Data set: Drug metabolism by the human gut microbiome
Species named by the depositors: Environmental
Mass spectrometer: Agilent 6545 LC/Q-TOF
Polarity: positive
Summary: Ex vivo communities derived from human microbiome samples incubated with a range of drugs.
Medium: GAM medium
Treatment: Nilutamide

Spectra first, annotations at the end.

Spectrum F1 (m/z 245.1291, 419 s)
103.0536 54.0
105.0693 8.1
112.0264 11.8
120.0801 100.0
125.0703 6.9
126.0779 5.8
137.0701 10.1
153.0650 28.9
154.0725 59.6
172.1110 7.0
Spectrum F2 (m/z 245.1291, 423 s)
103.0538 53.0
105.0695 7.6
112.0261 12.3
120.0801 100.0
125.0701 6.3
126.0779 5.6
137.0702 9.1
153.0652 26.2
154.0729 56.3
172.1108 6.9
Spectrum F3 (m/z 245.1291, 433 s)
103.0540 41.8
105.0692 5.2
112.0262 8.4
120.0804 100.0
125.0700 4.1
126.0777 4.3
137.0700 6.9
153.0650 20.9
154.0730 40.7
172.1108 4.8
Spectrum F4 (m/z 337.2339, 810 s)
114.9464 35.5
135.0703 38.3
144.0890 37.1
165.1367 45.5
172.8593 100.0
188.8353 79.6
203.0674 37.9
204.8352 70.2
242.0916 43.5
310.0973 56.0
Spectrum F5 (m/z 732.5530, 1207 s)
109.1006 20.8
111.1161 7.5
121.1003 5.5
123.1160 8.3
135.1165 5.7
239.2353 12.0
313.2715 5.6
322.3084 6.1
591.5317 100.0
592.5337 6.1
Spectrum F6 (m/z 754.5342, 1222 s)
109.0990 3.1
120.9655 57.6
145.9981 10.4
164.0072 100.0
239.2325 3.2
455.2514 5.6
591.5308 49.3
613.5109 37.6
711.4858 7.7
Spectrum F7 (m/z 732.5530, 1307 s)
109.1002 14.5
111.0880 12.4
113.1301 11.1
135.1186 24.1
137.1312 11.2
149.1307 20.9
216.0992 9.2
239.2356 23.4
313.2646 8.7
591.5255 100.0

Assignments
F1 (245.1291): Composition C14H17N2O2+; not identified further. Class: Carboxylic acids and derivatives.
Peak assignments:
  172.1110 C12H14N+
  153.0650 C7H9N2O2+
  137.0701 C7H9N2O+
  125.0703 C6H9N2O+
  120.0801 C8H10N+
  105.0693 C8H9+
  103.0536 C8H7+
F2 (245.1291): Composition C14H17N2O2+; not identified further. Class: Carboxylic acids and derivatives. Estimated probability 1.00.
Peak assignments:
  172.1108 C12H14N+
  153.0652 C7H9N2O2+
  137.0702 C7H9N2O+
  125.0701 C6H9N2O+
  120.0801 C8H10N+
  105.0695 C8H9+
  103.0538 C8H7+
F3 (245.1291): Composition C14H17N2O2+; not identified further. Class: Carboxylic acids and derivatives.
Peak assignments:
  172.1108 C12H14N+
  153.0650 C7H9N2O2+
  137.0700 C7H9N2O+
  125.0700 C6H9N2O+
  120.0804 C8H10N+
  105.0692 C8H9+
  103.0540 C8H7+
F4 (337.2339): Not annotated.
F5 (732.5530): [M+H]+ of PE 35:1, C40H78NO8P (rule-based lipid annotation).
Peak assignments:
  591.5317 C38H71O4+
  322.3084 C21H40NO+
  313.2715 C19H37O3+
  239.2353 C16H31O+
  135.1165 C10H15+
  123.1160 C9H15+
  121.1003 C9H13+
  111.1161 C8H15+
  109.1006 C8H13+
F6 (754.5342): C40H78NNaO8P+; most likely C40H78NO8P as [M+Na]+. No structure assigned. Class: Glycerophospholipids. Estimated probability 0.95.
Peak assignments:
  711.4858 C38H73NaO8P+
  613.5109 C38H70NaO4+
  455.2514 C22H41NaO6P+
  164.0072 C2H8NNaO4P+
  145.9981 C2H6NNaO3P+
F7 (732.5530): [M+H]+ of PE 35:1, C40H78NO8P (rule-based lipid annotation).
Peak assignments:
  239.2356 C16H31O+
  149.1307 C11H17+
  137.1312 C10H17+
  109.1002 C8H13+
